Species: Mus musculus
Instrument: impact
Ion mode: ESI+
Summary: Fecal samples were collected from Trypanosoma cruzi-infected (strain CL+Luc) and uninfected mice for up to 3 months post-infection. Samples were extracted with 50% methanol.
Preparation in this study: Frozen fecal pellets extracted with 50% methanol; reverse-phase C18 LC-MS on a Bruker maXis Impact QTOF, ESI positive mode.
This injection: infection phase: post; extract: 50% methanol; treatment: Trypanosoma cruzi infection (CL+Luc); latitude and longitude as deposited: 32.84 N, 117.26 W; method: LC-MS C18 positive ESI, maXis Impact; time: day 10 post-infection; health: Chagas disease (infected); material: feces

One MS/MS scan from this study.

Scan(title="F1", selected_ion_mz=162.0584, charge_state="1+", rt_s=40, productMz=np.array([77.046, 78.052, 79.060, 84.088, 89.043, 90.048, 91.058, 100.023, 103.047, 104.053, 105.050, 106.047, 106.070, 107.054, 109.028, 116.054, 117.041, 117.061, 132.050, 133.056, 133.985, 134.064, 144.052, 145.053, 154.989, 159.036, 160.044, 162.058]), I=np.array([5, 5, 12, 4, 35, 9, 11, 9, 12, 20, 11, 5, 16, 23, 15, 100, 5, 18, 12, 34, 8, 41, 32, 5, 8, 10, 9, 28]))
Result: Composition C6H12NO2S+; not identified further.
Annotated peaks: 162.058 = C6H12NO2S+ (precursor); 134.064 = C5H12NOS+ (CO lost); 132.050 = C5H10NOS+ (CH2O lost); 116.054 = C5H10NS+ (CH2O2 lost); 107.054 = C4H11OS+ (C2HNO lost); 106.070 = C4H12NS+ (C2O2 lost); 104.053 = C4H10NS+ (C2H2O2 lost); 100.023 = C4H6NS+ (C2H6O2 lost); 91.058 = C4H11S+ (C2HNO2 lost); 89.043 = C4H9S+ (C2H3NO2 lost)
